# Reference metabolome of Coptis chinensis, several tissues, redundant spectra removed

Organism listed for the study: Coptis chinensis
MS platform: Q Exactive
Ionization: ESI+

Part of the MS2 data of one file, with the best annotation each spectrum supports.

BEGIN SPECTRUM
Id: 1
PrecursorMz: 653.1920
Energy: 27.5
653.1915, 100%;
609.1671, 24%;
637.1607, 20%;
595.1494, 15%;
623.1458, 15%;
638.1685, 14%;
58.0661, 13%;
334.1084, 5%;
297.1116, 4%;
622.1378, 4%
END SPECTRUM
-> Unknown.

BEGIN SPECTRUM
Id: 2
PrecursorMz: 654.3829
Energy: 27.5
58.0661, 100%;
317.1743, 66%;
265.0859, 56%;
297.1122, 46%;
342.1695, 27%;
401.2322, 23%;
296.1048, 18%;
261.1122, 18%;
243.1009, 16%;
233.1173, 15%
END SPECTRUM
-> Unassigned.

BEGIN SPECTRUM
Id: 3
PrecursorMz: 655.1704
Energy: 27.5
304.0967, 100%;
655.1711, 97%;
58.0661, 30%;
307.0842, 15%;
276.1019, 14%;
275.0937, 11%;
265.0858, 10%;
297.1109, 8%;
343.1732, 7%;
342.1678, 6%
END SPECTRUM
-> No confident match or formula.

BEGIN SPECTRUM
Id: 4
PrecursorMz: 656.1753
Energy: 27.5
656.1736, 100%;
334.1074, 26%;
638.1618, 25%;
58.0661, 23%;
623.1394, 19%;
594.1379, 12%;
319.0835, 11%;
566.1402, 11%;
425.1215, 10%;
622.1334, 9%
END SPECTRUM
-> Unassigned.

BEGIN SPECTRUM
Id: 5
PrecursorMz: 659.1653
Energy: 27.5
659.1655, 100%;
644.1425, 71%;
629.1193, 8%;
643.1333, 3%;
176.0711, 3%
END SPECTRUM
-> No annotation.

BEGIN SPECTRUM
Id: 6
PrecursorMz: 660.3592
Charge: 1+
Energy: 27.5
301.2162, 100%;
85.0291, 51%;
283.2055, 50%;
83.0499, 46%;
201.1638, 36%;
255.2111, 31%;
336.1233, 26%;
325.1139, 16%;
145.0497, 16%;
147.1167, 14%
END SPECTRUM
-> Ion formula C32H54NO13+; adduct and structure open.
Peaks:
  83.0499 C5H7O+
  85.0291 C4H5O2+
  145.0497 C6H9O4+
  147.1167 C11H15+
  201.1638 C15H21+
  255.2111 C19H27+
  283.2055 C20H27O+
  301.2162 C20H29O2+
  325.1139 C12H21O10+
  336.1233 C20H18NO4+

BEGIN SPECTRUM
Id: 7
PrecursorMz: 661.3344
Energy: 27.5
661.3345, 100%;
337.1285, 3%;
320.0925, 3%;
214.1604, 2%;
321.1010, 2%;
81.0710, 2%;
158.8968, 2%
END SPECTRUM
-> Not annotated.

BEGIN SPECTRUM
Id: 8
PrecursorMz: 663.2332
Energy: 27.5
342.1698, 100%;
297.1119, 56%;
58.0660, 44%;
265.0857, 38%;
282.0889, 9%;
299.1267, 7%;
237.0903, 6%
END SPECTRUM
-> Not annotated.

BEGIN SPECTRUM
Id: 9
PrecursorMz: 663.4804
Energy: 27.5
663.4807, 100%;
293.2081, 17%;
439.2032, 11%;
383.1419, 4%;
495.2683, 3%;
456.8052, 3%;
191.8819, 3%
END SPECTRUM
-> No annotation.

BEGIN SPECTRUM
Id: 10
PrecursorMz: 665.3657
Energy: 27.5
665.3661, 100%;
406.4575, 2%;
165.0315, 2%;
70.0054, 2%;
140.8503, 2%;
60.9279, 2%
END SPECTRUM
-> No annotation.

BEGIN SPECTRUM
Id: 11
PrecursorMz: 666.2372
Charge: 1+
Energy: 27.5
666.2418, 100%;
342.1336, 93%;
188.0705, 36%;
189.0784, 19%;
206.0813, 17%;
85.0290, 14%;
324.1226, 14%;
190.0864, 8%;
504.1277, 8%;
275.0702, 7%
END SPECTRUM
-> Ion formula C31H40NO15+; adduct and structure open.
Peaks:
  85.0290 C4H5O2+
  188.0705 C11H10NO2+
  189.0784 C11H11NO2+•
  190.0864 C11H12NO2+
  206.0813 C11H12NO3+
  275.0702 C18H11O3+
  324.1226 C19H18NO4+
  342.1336 C19H20NO5+
  666.2418 C31H40NO15+ precursor

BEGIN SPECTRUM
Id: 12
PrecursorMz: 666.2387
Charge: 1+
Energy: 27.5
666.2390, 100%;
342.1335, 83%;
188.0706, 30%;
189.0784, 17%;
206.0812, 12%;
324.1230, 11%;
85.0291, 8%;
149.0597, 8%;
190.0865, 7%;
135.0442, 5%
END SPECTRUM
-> Ion formula C31H40NO15+; adduct and structure open.
Peaks:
  85.0291 C4H5O2+
  135.0442 C8H7O2+
  149.0597 C9H9O2+
  188.0706 C11H10NO2+
  189.0784 C11H11NO2+•
  190.0865 C11H12NO2+
  206.0812 C11H12NO3+
  324.1230 C19H18NO4+
  342.1335 C19H20NO5+
  666.2390 C31H40NO15+ precursor

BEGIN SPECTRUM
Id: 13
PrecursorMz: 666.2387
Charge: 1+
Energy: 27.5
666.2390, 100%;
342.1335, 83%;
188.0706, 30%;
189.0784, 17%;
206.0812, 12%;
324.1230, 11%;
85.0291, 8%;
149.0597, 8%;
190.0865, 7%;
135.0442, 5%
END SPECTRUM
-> Ion formula C31H40NO15+; adduct and structure open.
Peaks:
  85.0291 C4H5O2+
  135.0442 C8H7O2+
  149.0597 C9H9O2+
  188.0706 C11H10NO2+
  189.0784 C11H11NO2+•
  190.0865 C11H12NO2+
  206.0812 C11H12NO3+
  324.1230 C19H18NO4+
  342.1335 C19H20NO5+
  666.2390 C31H40NO15+ precursor

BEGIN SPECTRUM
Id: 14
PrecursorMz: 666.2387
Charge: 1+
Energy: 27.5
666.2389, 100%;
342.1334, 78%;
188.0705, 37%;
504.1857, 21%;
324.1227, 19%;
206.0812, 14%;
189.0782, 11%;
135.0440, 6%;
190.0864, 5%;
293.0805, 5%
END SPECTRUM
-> Ion formula C31H40NO15+; adduct and structure open.
Peaks:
  135.0440 C8H7O2+
  188.0705 C11H10NO2+
  189.0782 C11H11NO2+•
  190.0864 C11H12NO2+
  206.0812 C11H12NO3+
  293.0805 C18H13O4+
  324.1227 C19H18NO4+
  342.1334 C19H20NO5+
  504.1857 C25H30NO10+
  666.2389 C31H40NO15+ precursor

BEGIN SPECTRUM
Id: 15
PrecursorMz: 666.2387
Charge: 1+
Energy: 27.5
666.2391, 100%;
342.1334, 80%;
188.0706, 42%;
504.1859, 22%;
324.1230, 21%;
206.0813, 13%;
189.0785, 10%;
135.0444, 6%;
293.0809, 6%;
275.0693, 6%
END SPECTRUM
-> Ion formula C31H40NO15+; adduct and structure open.
Peaks:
  135.0444 C8H7O2+
  188.0706 C11H10NO2+
  189.0785 C11H11NO2+•
  206.0813 C11H12NO3+
  275.0693 C18H11O3+
  293.0809 C18H13O4+
  324.1230 C19H18NO4+
  342.1334 C19H20NO5+
  504.1859 C25H30NO10+
  666.2391 C31H40NO15+ precursor

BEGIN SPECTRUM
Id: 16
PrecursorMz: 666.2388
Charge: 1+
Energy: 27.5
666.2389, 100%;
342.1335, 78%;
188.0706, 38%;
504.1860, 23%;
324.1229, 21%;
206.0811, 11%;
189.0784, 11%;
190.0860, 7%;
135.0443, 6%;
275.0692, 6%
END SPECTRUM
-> Ion formula C31H40NO15+; adduct and structure open.
Peaks:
  135.0443 C8H7O2+
  188.0706 C11H10NO2+
  189.0784 C11H11NO2+•
  190.0860 C11H12NO2+
  206.0811 C11H12NO3+
  324.1229 C19H18NO4+
  342.1335 C19H20NO5+
  504.1860 C25H30NO10+
  666.2389 C31H40NO15+ precursor

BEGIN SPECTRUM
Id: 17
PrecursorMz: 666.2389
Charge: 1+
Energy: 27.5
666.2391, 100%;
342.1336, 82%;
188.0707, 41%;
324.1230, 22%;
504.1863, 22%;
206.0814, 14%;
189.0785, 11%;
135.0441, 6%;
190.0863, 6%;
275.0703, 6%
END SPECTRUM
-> Ion formula C31H40NO15+; adduct and structure open.
Peaks:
  135.0441 C8H7O2+
  188.0707 C11H10NO2+
  189.0785 C11H11NO2+•
  190.0863 C11H12NO2+
  206.0814 C11H12NO3+
  275.0703 C18H11O3+
  324.1230 C19H18NO4+
  342.1336 C19H20NO5+
  504.1863 C25H30NO10+
  666.2391 C31H40NO15+ precursor

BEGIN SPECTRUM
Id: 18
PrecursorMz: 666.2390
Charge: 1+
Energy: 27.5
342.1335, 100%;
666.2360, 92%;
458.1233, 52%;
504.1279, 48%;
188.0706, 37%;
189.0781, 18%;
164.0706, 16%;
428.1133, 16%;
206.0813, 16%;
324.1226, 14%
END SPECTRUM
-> Ion formula C31H40NO15+; adduct and structure open.
Peaks:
  164.0706 C9H10NO2+
  188.0706 C11H10NO2+
  189.0781 C11H11NO2+•
  206.0813 C11H12NO3+
  324.1226 C19H18NO4+
  342.1335 C19H20NO5+
  504.1279 C24H24O12+•
  666.2360 C31H40NO15+ precursor

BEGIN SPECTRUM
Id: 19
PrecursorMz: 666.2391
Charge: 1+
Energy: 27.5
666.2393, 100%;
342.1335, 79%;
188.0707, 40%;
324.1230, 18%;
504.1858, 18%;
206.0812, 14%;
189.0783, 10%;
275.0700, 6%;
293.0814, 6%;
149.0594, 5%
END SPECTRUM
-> Ion formula C31H40NO15+; adduct and structure open.
Peaks:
  149.0594 C9H9O2+
  188.0707 C11H10NO2+
  189.0783 C11H11NO2+•
  206.0812 C11H12NO3+
  275.0700 C18H11O3+
  293.0814 C18H13O4+
  324.1230 C19H18NO4+
  342.1335 C19H20NO5+
  504.1858 C25H30NO10+
  666.2393 C31H40NO15+ precursor

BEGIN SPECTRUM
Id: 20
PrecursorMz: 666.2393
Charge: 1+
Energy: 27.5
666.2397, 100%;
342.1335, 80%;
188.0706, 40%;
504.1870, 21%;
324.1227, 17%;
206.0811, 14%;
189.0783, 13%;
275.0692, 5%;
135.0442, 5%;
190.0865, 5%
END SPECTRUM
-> Ion formula C31H40NO15+; adduct and structure open.
Peaks:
  135.0442 C8H7O2+
  188.0706 C11H10NO2+
  189.0783 C11H11NO2+•
  190.0865 C11H12NO2+
  206.0811 C11H12NO3+
  324.1227 C19H18NO4+
  342.1335 C19H20NO5+
  504.1870 C25H30NO10+
  666.2397 C31H40NO15+ precursor
